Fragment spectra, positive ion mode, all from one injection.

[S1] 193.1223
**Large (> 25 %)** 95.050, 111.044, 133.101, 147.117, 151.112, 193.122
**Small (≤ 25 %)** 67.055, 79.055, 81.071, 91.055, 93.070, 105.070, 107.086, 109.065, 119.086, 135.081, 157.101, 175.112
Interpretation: The ion is C12H17O2+. Collision energy 27.5.
Peak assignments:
67.055 C5H7+ (C7H10O2 lost)
79.055 C6H7+ (C6H10O2 lost)
81.071 C6H9+ (C6H8O2 lost)
91.055 C7H7+ (C5H10O2 lost)
93.070 C7H9+ (C5H8O2 lost)
95.050 C6H7O+ (C6H10O lost)
105.070 C8H9+ (C4H8O2 lost)
107.086 C8H11+ (C4H6O2 lost)
109.065 C7H9O+ (C5H8O lost)
111.044 C6H7O2+ (C6H10 lost)
119.086 C9H11+ (C3H6O2 lost)
133.101 C10H13+ (C2H4O2 lost)
135.081 C9H11O+ (C3H6O lost)
147.117 C11H15+ (CH2O2 lost)
151.112 C10H15O+ (C2H2O lost)
157.101 C12H13+ (2 H2O lost)
175.112 C12H15O+ (H2O lost)
193.122 C12H17O2+ precursor

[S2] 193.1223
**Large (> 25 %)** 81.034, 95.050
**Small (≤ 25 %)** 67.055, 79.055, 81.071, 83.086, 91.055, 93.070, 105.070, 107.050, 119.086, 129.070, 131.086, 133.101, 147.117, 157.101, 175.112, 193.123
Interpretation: The ion is C12H17O2+. Collision energy 27.5.
Peak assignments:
67.055 C5H7+ (C7H10O2 lost)
79.055 C6H7+ (C6H10O2 lost)
81.034 C5H5O+ (C7H12O lost)
81.071 C6H9+ (C6H8O2 lost)
83.086 C6H11+ (C6H6O2 lost)
91.055 C7H7+ (C5H10O2 lost)
93.070 C7H9+ (C5H8O2 lost)
95.050 C6H7O+ (C6H10O lost)
105.070 C8H9+ (C4H8O2 lost)
107.050 C7H7O+ (C5H10O lost)
119.086 C9H11+ (C3H6O2 lost)
129.070 C10H9+ (C2H8O2 lost)
131.086 C10H11+ (C2H6O2 lost)
133.101 C10H13+ (C2H4O2 lost)
147.117 C11H15+ (CH2O2 lost)
157.101 C12H13+ (2 H2O lost)
175.112 C12H15O+ (H2O lost)
193.123 C12H17O2+ precursor

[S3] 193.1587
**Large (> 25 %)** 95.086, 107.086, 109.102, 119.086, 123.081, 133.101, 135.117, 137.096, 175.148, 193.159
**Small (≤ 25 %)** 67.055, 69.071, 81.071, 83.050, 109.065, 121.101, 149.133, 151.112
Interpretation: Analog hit: 12-Hydroxy lauric acid | O=C(O)CCCCCCCCCCCO | [M+H-2H2O]+ | delta +12.0000 | +C. 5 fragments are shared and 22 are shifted. That gives C13H21O+. The scaffold is a hypothesis. Collision energy 27.5.
Peak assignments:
67.055 C5H7+ (C8H14O lost)
69.071 C5H9+ (C8H12O lost)
81.071 C6H9+ (C7H12O lost)
83.050 C5H7O+ (C8H14 lost)
95.086 C7H11+ (C6H10O lost)
107.086 C8H11+ (C5H10O lost)
109.065 C7H9O+ (C6H12 lost)
109.102 C8H13+ (C5H8O lost)
119.086 C9H11+ (C4H10O lost)
121.101 C9H13+ (C4H8O lost)
123.081 C8H11O+ (C5H10 lost)
133.101 C10H13+ (C3H8O lost)
135.117 C10H15+ (C3H6O lost)
137.096 C9H13O+ (C4H8 lost)
149.133 C11H17+ (C2H4O lost)
151.112 C10H15O+ (C3H6 lost)
175.148 C13H19+ (H2O lost)
193.159 C13H21O+ precursor

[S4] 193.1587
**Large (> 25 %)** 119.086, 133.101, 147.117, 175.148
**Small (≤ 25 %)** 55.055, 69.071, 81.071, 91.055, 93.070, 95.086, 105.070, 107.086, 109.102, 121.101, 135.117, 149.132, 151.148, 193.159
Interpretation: The ion is C13H21O+. Collision energy 27.5.
Peak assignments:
55.055 C4H7+ (C9H14O lost)
69.071 C5H9+ (C8H12O lost)
81.071 C6H9+ (C7H12O lost)
91.055 C7H7+ (C6H14O lost)
93.070 C7H9+ (C6H12O lost)
95.086 C7H11+ (C6H10O lost)
105.070 C8H9+ (C5H12O lost)
107.086 C8H11+ (C5H10O lost)
109.102 C8H13+ (C5H8O lost)
119.086 C9H11+ (C4H10O lost)
121.101 C9H13+ (C4H8O lost)
133.101 C10H13+ (C3H8O lost)
135.117 C10H15+ (C3H6O lost)
147.117 C11H15+ (C2H6O lost)
149.132 C11H17+ (C2H4O lost)
151.148 C11H19+ (C2H2O lost)
175.148 C13H19+ (H2O lost)
193.159 C13H21O+ precursor

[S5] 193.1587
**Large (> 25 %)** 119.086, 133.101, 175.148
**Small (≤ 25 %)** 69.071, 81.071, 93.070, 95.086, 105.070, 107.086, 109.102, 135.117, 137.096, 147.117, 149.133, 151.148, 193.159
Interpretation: The ion is C13H21O+. Collision energy 27.5.
Peak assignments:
69.071 C5H9+ (C8H12O lost)
81.071 C6H9+ (C7H12O lost)
93.070 C7H9+ (C6H12O lost)
95.086 C7H11+ (C6H10O lost)
105.070 C8H9+ (C5H12O lost)
107.086 C8H11+ (C5H10O lost)
109.102 C8H13+ (C5H8O lost)
119.086 C9H11+ (C4H10O lost)
133.101 C10H13+ (C3H8O lost)
135.117 C10H15+ (C3H6O lost)
137.096 C9H13O+ (C4H8 lost)
147.117 C11H15+ (C2H6O lost)
149.133 C11H17+ (C2H4O lost)
151.148 C11H19+ (C2H2O lost)
175.148 C13H19+ (H2O lost)
193.159 C13H21O+ precursor

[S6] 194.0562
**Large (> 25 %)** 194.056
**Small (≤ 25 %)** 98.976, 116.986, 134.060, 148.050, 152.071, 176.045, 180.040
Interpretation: Likely formula C8H7N3O3 ([M+H]+, ion C8H8N3O3+). Collision energy 27.5.
Peak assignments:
148.050 C7H6N3O+ (CH2O2 lost)
176.045 C8H6N3O2+ (H2O lost)
180.040 C7H6N3O3+ (CH2 lost)
194.056 C8H8N3O3+ precursor

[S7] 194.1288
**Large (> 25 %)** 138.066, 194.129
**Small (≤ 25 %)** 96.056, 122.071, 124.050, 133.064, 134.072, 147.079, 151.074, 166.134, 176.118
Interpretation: Likely formula C10H15N3O ([M+H]+, ion C10H16N3O+). Collision energy 27.5.
Peak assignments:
96.056 C4H6N3+ (C6H10O lost)
122.071 C6H8N3+ (C4H8O lost)
124.050 C5H6N3O+ (C5H10 lost)
134.072 C7H8N3+ (C3H8O lost)
138.066 C6H8N3O+ (C4H8 lost)
147.079 C8H9N3+•
151.074 C7H9N3O+•
166.134 C9H16N3+ (CO lost)
176.118 C10H14N3+ (H2O lost)
194.129 C10H16N3O+ precursor

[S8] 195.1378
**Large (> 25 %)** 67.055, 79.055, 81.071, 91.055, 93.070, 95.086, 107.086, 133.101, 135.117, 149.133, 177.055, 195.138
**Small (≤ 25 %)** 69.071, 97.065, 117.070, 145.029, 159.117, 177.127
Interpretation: The ion is C12H19O2+. Collision energy 27.5.
Peak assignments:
67.055 C5H7+ (C7H12O2 lost)
69.071 C5H9+ (C7H10O2 lost)
79.055 C6H7+ (C6H12O2 lost)
81.071 C6H9+ (C6H10O2 lost)
91.055 C7H7+ (C5H12O2 lost)
93.070 C7H9+ (C5H10O2 lost)
95.086 C7H11+ (C5H8O2 lost)
97.065 C6H9O+ (C6H10O lost)
107.086 C8H11+ (C4H8O2 lost)
117.070 C9H9+ (C3H10O2 lost)
133.101 C10H13+ (C2H6O2 lost)
135.117 C10H15+ (C2H4O2 lost)
149.133 C11H17+ (CH2O2 lost)
159.117 C12H15+ (2 H2O lost)
177.127 C12H17O+ (H2O lost)
195.138 C12H19O2+ precursor

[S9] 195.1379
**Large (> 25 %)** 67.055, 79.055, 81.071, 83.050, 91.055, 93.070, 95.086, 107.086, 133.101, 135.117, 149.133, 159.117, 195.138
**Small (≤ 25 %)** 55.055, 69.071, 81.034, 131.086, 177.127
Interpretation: The ion is C12H19O2+. Collision energy 27.5.
Peak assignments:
55.055 C4H7+ (C8H12O2 lost)
67.055 C5H7+ (C7H12O2 lost)
69.071 C5H9+ (C7H10O2 lost)
79.055 C6H7+ (C6H12O2 lost)
81.034 C5H5O+ (C7H14O lost)
81.071 C6H9+ (C6H10O2 lost)
83.050 C5H7O+ (C7H12O lost)
91.055 C7H7+ (C5H12O2 lost)
93.070 C7H9+ (C5H10O2 lost)
95.086 C7H11+ (C5H8O2 lost)
107.086 C8H11+ (C4H8O2 lost)
131.086 C10H11+ (C2H8O2 lost)
133.101 C10H13+ (C2H6O2 lost)
135.117 C10H15+ (C2H4O2 lost)
149.133 C11H17+ (CH2O2 lost)
159.117 C12H15+ (2 H2O lost)
177.127 C12H17O+ (H2O lost)
195.138 C12H19O2+ precursor

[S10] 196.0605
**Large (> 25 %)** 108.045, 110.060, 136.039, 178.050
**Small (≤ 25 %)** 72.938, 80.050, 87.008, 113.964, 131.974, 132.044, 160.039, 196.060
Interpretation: Likely formula C9H9NO4 ([M+H]+, ion C9H10NO4+). Collision energy 27.5.
Peak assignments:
80.050 C5H6N+ (C4H4O4 lost)
87.008 C3H3O3+ (C6H7NO lost)
108.045 C6H6NO+ (C3H4O3 lost)
110.060 C6H8NO+ (C3H2O3 lost)
132.044 C8H6NO+ (CH2O2 + H2O lost)
136.039 C7H6NO2+ (C2H4O2 lost)
160.039 C9H6NO2+ (2 H2O lost)
178.050 C9H8NO3+ (H2O lost)
196.060 C9H10NO4+ precursor

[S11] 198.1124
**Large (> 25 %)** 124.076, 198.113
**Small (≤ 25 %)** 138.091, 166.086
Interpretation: Likely formula C10H15NO3 ([M+H]+, ion C10H16NO3+). Collision energy 27.5.
Peak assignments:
124.076 C7H10NO+ (C3H6O2 lost)
138.091 C8H12NO+ (C2H4O2 lost)
166.086 C9H12NO2+ (CH4O lost)
198.113 C10H16NO3+ precursor

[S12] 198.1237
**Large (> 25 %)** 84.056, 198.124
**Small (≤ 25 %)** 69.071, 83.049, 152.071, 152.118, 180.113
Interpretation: Likely formula C9H15N3O2 ([M+H]+, ion C9H16N3O2+). Collision energy 27.5.
Ranked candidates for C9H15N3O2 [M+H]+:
CC(C)CC(Nc1ncc[nH]1)C(=O)O (in silico): 11%
CCC(C)C(Nc1ncc[nH]1)C(=O)O (in silico): 7%
none of these: 82%
Peak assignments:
69.071 C5H9+ (C4H7N3O2 lost)
83.049 C5H7O+ (C4H9N3O lost)
84.056 C3H6N3+ (C6H10O2 lost)
152.071 C8H10NO2+ (CH6N2 lost)
152.118 C8H14N3+ (CH2O2 lost)
180.113 C9H14N3O+ (H2O lost)
198.124 C9H16N3O2+ precursor

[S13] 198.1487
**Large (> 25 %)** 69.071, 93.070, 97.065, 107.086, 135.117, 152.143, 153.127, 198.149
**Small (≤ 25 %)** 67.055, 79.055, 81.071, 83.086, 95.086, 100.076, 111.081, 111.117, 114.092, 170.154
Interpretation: The ion is C11H20NO2+. Collision energy 27.5.
Ranked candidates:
azacyclododecane-2,12-dione, O=C1CCCCCCCCCC(=O)N1 as [M+H]+: 9%
11-amino-11-oxoundecanoic acid, NC(=O)CCCCCCCCCC(=O)O as [M+H-H2O]+ (in silico): 3%
none of these: 88%
Peak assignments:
67.055 C5H7+ (C6H13NO2 lost)
69.071 C5H9+ (C6H11NO2 lost)
79.055 C6H7+ (C5H13NO2 lost)
81.071 C6H9+ (C5H11NO2 lost)
83.086 C6H11+ (C5H9NO2 lost)
93.070 C7H9+ (C4H11NO2 lost)
95.086 C7H11+ (C4H9NO2 lost)
97.065 C6H9O+ (C5H11NO lost)
100.076 C5H10NO+ (C6H10O lost)
107.086 C8H11+ (C3H9NO2 lost)
111.081 C7H11O+ (C4H9NO lost)
111.117 C8H15+ (C3H5NO2 lost)
114.092 C6H12NO+ (C5H8O lost)
135.117 C10H15+ (CH5NO2 lost)
152.143 C10H18N+ (CH2O2 lost)
153.127 C10H17O+ (CH3NO lost)
170.154 C10H20NO+ (CO lost)
198.149 C11H20NO2+ precursor

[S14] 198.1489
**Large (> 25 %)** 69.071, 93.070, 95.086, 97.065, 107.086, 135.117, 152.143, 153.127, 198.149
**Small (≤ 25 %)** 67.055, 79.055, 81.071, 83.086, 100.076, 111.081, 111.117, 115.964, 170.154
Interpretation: The ion is C11H20NO2+. Collision energy 27.5.
Ranked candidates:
azacyclododecane-2,12-dione, O=C1CCCCCCCCCC(=O)N1 as [M+H]+: 9%
11-amino-11-oxoundecanoic acid, NC(=O)CCCCCCCCCC(=O)O as [M+H-H2O]+ (in silico): 3%
none of these: 88%
Peak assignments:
67.055 C5H7+ (C6H13NO2 lost)
69.071 C5H9+ (C6H11NO2 lost)
79.055 C6H7+ (C5H13NO2 lost)
81.071 C6H9+ (C5H11NO2 lost)
83.086 C6H11+ (C5H9NO2 lost)
93.070 C7H9+ (C4H11NO2 lost)
95.086 C7H11+ (C4H9NO2 lost)
97.065 C6H9O+ (C5H11NO lost)
100.076 C5H10NO+ (C6H10O lost)
107.086 C8H11+ (C3H9NO2 lost)
111.081 C7H11O+ (C4H9NO lost)
111.117 C8H15+ (C3H5NO2 lost)
135.117 C10H15+ (CH5NO2 lost)
152.143 C10H18N+ (CH2O2 lost)
153.127 C10H17O+ (CH3NO lost)
170.154 C10H20NO+ (CO lost)
198.149 C11H20NO2+ precursor

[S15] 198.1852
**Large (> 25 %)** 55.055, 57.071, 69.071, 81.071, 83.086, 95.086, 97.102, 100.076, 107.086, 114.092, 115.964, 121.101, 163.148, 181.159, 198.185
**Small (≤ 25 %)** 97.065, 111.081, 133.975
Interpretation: The ion is C12H24NO+. Collision energy 27.5.
Ranked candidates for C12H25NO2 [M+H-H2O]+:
3-hydroxydodecanamide, CCCCCCCCCC(O)CC(N)=O: 7%
CCCCCCC(O)CCCCC(N)=O (in silico): 3%
none of these: 90%
Peak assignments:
55.055 C4H7+ (C8H17NO lost)
57.071 C4H9+ (C8H15NO lost)
69.071 C5H9+ (C7H15NO lost)
81.071 C6H9+ (C6H15NO lost)
83.086 C6H11+ (C6H13NO lost)
95.086 C7H11+ (C5H13NO lost)
97.065 C6H9O+ (C6H15N lost)
97.102 C7H13+ (C5H11NO lost)
100.076 C5H10NO+ (C7H14 lost)
107.086 C8H11+ (C4H13NO lost)
111.081 C7H11O+ (C5H13N lost)
114.092 C6H12NO+ (C6H12 lost)
121.101 C9H13+ (C3H11NO lost)
163.148 C12H19+ (H2O + NH3 lost)
181.159 C12H21O+ (NH3 lost)
198.185 C12H24NO+ precursor

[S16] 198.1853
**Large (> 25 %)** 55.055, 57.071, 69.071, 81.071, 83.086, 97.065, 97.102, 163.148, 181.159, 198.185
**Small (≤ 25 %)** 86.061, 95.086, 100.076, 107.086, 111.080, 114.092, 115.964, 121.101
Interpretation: The ion is C12H24NO+. Collision energy 27.5.
Ranked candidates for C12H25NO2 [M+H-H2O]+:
3-hydroxydodecanamide, CCCCCCCCCC(O)CC(N)=O: 7%
CCCCCCC(O)CCCCC(N)=O (in silico): 3%
none of these: 90%
Peak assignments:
55.055 C4H7+ (C8H17NO lost)
57.071 C4H9+ (C8H15NO lost)
69.071 C5H9+ (C7H15NO lost)
81.071 C6H9+ (C6H15NO lost)
83.086 C6H11+ (C6H13NO lost)
86.061 C4H8NO+ (C8H16 lost)
95.086 C7H11+ (C5H13NO lost)
97.065 C6H9O+ (C6H15N lost)
97.102 C7H13+ (C5H11NO lost)
100.076 C5H10NO+ (C7H14 lost)
107.086 C8H11+ (C4H13NO lost)
111.080 C7H11O+ (C5H13N lost)
114.092 C6H12NO+ (C6H12 lost)
121.101 C9H13+ (C3H11NO lost)
163.148 C12H19+ (H2O + NH3 lost)
181.159 C12H21O+ (NH3 lost)
198.185 C12H24NO+ precursor

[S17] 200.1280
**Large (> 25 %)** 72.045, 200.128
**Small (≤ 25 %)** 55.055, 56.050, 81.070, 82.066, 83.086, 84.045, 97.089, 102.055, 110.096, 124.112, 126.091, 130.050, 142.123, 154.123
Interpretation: The ion is C10H18NO3+. Collision energy 27.5.
Peak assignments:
55.055 C4H7+ (C6H11NO3 lost)
56.050 C3H6N+ (C7H12O3 lost)
72.045 C3H6NO+ (C7H12O2 lost)
81.070 C6H9+ (C4H9NO3 lost)
82.066 C5H8N+ (C5H10O3 lost)
83.086 C6H11+ (C4H7NO3 lost)
84.045 C4H6NO+ (C6H12O2 lost)
102.055 C4H8NO2+ (C6H10O lost)
110.096 C7H12N+ (C3H6O3 lost)
124.112 C8H14N+ (C2H4O3 lost)
126.091 C7H12NO+ (C3H6O2 lost)
130.050 C5H8NO3+ (C5H10 lost)
142.123 C8H16NO+ (C2H2O2 lost)
154.123 C9H16NO+ (CH2O2 lost)
200.128 C10H18NO3+ precursor

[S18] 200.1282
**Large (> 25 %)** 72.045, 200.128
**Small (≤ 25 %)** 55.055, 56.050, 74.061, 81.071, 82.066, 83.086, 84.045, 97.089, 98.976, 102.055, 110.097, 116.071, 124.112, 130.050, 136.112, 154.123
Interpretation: The ion is C10H18NO3+. Collision energy 27.5.
Peak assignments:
55.055 C4H7+ (C6H11NO3 lost)
56.050 C3H6N+ (C7H12O3 lost)
72.045 C3H6NO+ (C7H12O2 lost)
74.061 C3H8NO+ (C7H10O2 lost)
81.071 C6H9+ (C4H9NO3 lost)
82.066 C5H8N+ (C5H10O3 lost)
83.086 C6H11+ (C4H7NO3 lost)
84.045 C4H6NO+ (C6H12O2 lost)
102.055 C4H8NO2+ (C6H10O lost)
110.097 C7H12N+ (C3H6O3 lost)
116.071 C5H10NO2+ (C5H8O lost)
124.112 C8H14N+ (C2H4O3 lost)
130.050 C5H8NO3+ (C5H10 lost)
136.112 C9H14N+ (CH2O2 + H2O lost)
154.123 C9H16NO+ (CH2O2 lost)
200.128 C10H18NO3+ precursor

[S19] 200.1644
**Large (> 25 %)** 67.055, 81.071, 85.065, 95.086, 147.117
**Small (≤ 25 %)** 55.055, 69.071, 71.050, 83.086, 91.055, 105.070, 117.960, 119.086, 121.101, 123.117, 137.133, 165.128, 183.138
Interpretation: The ion is C11H22NO2+. Collision energy 27.5.
Peak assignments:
55.055 C4H7+ (C7H15NO2 lost)
67.055 C5H7+ (C6H15NO2 lost)
69.071 C5H9+ (C6H13NO2 lost)
71.050 C4H7O+ (C7H15NO lost)
81.071 C6H9+ (C5H13NO2 lost)
83.086 C6H11+ (C5H11NO2 lost)
85.065 C5H9O+ (C6H13NO lost)
91.055 C7H7+ (C4H15NO2 lost)
95.086 C7H11+ (C4H11NO2 lost)
105.070 C8H9+ (C3H13NO2 lost)
119.086 C9H11+ (C2H11NO2 lost)
121.101 C9H13+ (C2H9NO2 lost)
123.117 C9H15+ (C2H7NO2 lost)
137.133 C10H17+ (CH5NO2 lost)
147.117 C11H15+ (2 H2O + NH3 lost)
165.128 C11H17O+ (H2O + NH3 lost)
183.138 C11H19O2+ (NH3 lost)

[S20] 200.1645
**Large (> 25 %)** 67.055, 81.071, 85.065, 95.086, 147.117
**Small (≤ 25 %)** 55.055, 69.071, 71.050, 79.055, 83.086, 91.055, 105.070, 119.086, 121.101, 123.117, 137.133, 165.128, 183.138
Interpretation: The ion is C11H22NO2+. Collision energy 27.5.
Peak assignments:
55.055 C4H7+ (C7H15NO2 lost)
67.055 C5H7+ (C6H15NO2 lost)
69.071 C5H9+ (C6H13NO2 lost)
71.050 C4H7O+ (C7H15NO lost)
79.055 C6H7+ (C5H15NO2 lost)
81.071 C6H9+ (C5H13NO2 lost)
83.086 C6H11+ (C5H11NO2 lost)
85.065 C5H9O+ (C6H13NO lost)
91.055 C7H7+ (C4H15NO2 lost)
95.086 C7H11+ (C4H11NO2 lost)
105.070 C8H9+ (C3H13NO2 lost)
119.086 C9H11+ (C2H11NO2 lost)
121.101 C9H13+ (C2H9NO2 lost)
123.117 C9H15+ (C2H7NO2 lost)
137.133 C10H17+ (CH5NO2 lost)
147.117 C11H15+ (2 H2O + NH3 lost)
165.128 C11H17O+ (H2O + NH3 lost)
183.138 C11H19O2+ (NH3 lost)

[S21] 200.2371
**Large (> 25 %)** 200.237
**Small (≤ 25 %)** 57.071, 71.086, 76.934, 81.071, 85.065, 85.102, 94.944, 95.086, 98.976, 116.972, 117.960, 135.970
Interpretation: The ion is C13H30N+. Collision energy 27.5.
Peak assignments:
57.071 C4H9+ (C9H21N lost)
71.086 C5H11+ (C8H19N lost)
85.102 C6H13+ (C7H17N lost)
200.237 C13H30N+ precursor

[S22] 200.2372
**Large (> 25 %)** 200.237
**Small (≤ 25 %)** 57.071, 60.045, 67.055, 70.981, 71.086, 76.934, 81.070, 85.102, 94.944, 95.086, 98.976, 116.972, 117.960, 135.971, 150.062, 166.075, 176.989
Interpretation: The ion is C13H30N+. Collision energy 27.5.
Peak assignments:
57.071 C4H9+ (C9H21N lost)
71.086 C5H11+ (C8H19N lost)
85.102 C6H13+ (C7H17N lost)
200.237 C13H30N+ precursor

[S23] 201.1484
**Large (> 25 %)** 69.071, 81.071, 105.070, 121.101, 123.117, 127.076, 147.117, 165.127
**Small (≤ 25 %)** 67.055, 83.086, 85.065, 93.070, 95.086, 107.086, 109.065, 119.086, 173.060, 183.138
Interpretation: The ion is C11H21O3+. Collision energy 27.5.
Peak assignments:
67.055 C5H7+ (C6H14O3 lost)
69.071 C5H9+ (C6H12O3 lost)
81.071 C6H9+ (C5H12O3 lost)
83.086 C6H11+ (C5H10O3 lost)
85.065 C5H9O+ (C6H12O2 lost)
93.070 C7H9+ (C4H12O3 lost)
95.086 C7H11+ (C4H10O3 lost)
105.070 C8H9+ (C3H12O3 lost)
107.086 C8H11+ (C3H10O3 lost)
109.065 C7H9O+ (C4H12O2 lost)
119.086 C9H11+ (C2H10O3 lost)
121.101 C9H13+ (C2H8O3 lost)
123.117 C9H15+ (C2H6O3 lost)
127.076 C7H11O2+ (C4H10O lost)
147.117 C11H15+ (3 H2O lost)
165.127 C11H17O+ (2 H2O lost)
183.138 C11H19O2+ (H2O lost)

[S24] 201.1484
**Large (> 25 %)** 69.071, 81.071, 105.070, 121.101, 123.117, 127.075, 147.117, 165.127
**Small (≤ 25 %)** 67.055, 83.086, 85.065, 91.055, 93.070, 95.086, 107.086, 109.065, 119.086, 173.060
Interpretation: Likely formula C11H20O3 ([M+H]+, ion C11H21O3+). Collision energy 27.5.
Peak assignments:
67.055 C5H7+ (C6H14O3 lost)
69.071 C5H9+ (C6H12O3 lost)
81.071 C6H9+ (C5H12O3 lost)
83.086 C6H11+ (C5H10O3 lost)
85.065 C5H9O+ (C6H12O2 lost)
91.055 C7H7+ (C4H14O3 lost)
93.070 C7H9+ (C4H12O3 lost)
95.086 C7H11+ (C4H10O3 lost)
105.070 C8H9+ (C3H12O3 lost)
107.086 C8H11+ (C3H10O3 lost)
109.065 C7H9O+ (C4H12O2 lost)
119.086 C9H11+ (C2H10O3 lost)
121.101 C9H13+ (C2H8O3 lost)
123.117 C9H15+ (C2H6O3 lost)
127.075 C7H11O2+ (C4H10O lost)
147.117 C11H15+ (3 H2O lost)
165.127 C11H17O+ (2 H2O lost)

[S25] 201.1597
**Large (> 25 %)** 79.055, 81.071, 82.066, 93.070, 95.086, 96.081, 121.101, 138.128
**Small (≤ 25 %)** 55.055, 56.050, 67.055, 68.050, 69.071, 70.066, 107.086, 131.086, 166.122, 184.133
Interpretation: Likely formula C10H20N2O2 ([M+H]+, ion C10H21N2O2+). Collision energy 27.5.
Ranked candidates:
decanediamide, NC(=O)CCCCCCCCC(N)=O as [M+H]+: 14%
N=C(N)CCCCCCCCC(=O)O as [M+H]+ (in silico): 5%
9-cyanononanoic acid, N#CCCCCCCCCC(=O)O as [M+NH4]+: 3%
none of these: 78%
Peak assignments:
55.055 C4H7+ (C6H14N2O2 lost)
56.050 C3H6N+ (C7H15NO2 lost)
67.055 C5H7+ (C5H14N2O2 lost)
68.050 C4H6N+ (C6H15NO2 lost)
69.071 C5H9+ (C5H12N2O2 lost)
70.066 C4H8N+ (C6H13NO2 lost)
79.055 C6H7+ (C4H14N2O2 lost)
81.071 C6H9+ (C4H12N2O2 lost)
82.066 C5H8N+ (C5H13NO2 lost)
93.070 C7H9+ (C3H12N2O2 lost)
95.086 C7H11+ (C3H10N2O2 lost)
96.081 C6H10N+ (C4H11NO2 lost)
107.086 C8H11+ (C2H10N2O2 lost)
121.101 C9H13+ (CH8N2O2 lost)
138.128 C9H16N+ (CH5NO2 lost)
166.122 C10H16NO+ (H2O + NH3 lost)
184.133 C10H18NO2+ (NH3 lost)

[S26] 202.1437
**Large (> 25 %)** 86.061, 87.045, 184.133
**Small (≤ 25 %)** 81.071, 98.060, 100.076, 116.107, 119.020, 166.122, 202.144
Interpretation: Likely formula C10H19NO3 ([M+H]+, ion C10H20NO3+). Collision energy 27.5.
Peak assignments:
81.071 C6H9+ (C4H11NO3 lost)
86.061 C4H8NO+ (C6H12O2 lost)
87.045 C4H7O2+ (C6H13NO lost)
98.060 C5H8NO+ (C5H12O2 lost)
100.076 C5H10NO+ (C5H10O2 lost)
116.107 C6H14NO+ (C4H6O2 lost)
166.122 C10H16NO+ (2 H2O lost)
184.133 C10H18NO2+ (H2O lost)
202.144 C10H20NO3+ precursor

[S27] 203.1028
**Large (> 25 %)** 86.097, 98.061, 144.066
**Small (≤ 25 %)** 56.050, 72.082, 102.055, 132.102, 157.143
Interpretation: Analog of Aceglutamide (CC(=O)NC(CCC(N)=O)C(=O)O); mass difference +14.0157, +CH2. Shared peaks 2, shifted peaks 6. That gives C8H14N2O4 ([M+H]+). Treat the relationship as a lead only. Collision energy 27.5.
Peak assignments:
56.050 C3H6N+ (C5H9NO4 lost)
98.061 C5H8NO+ (C3H7NO3 lost)
102.055 C4H8NO2+ (C4H7NO2 lost)
144.066 C6H10NO3+ (C2H5NO lost)

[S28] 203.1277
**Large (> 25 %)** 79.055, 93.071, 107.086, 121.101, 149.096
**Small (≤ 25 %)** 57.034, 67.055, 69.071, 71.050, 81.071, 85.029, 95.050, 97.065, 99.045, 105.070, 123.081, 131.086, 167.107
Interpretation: Likely formula C10H18O4 ([M+H]+, ion C10H19O4+). Collision energy 27.5.
Peak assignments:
57.034 C3H5O+ (C7H14O3 lost)
67.055 C5H7+ (C5H12O4 lost)
69.071 C5H9+ (C5H10O4 lost)
71.050 C4H7O+ (C6H12O3 lost)
79.055 C6H7+ (C4H12O4 lost)
81.071 C6H9+ (C4H10O4 lost)
85.029 C4H5O2+ (C6H14O2 lost)
93.071 C7H9+ (C3H10O4 lost)
95.050 C6H7O+ (C4H12O3 lost)
97.065 C6H9O+ (C4H10O3 lost)
99.045 C5H7O2+ (C5H12O2 lost)
105.070 C8H9+ (C2H10O4 lost)
107.086 C8H11+ (C2H8O4 lost)
121.101 C9H13+ (CH6O4 lost)
123.081 C8H11O+ (C2H8O3 lost)
131.086 C10H11+ (H8O4 lost)
149.096 C10H13O+ (3 H2O lost)
167.107 C10H15O2+ (2 H2O lost)

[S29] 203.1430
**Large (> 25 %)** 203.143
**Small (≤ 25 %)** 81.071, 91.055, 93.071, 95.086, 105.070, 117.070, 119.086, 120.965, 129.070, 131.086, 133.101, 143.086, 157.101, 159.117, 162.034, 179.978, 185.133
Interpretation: The ion is C14H19O+. Collision energy 27.5.
Peak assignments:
81.071 C6H9+ (C8H10O lost)
91.055 C7H7+ (C7H12O lost)
93.071 C7H9+ (C7H10O lost)
95.086 C7H11+ (C7H8O lost)
105.070 C8H9+ (C6H10O lost)
117.070 C9H9+ (C5H10O lost)
119.086 C9H11+ (C5H8O lost)
129.070 C10H9+ (C4H10O lost)
131.086 C10H11+ (C4H8O lost)
133.101 C10H13+ (C4H6O lost)
143.086 C11H11+ (C3H8O lost)
157.101 C12H13+ (C2H6O lost)
159.117 C12H15+ (C2H4O lost)
185.133 C14H17+ (H2O lost)
203.143 C14H19O+ precursor

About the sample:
Species named by the depositors: Astragalus membranaceus
Acquired on: Q Exactive
Project: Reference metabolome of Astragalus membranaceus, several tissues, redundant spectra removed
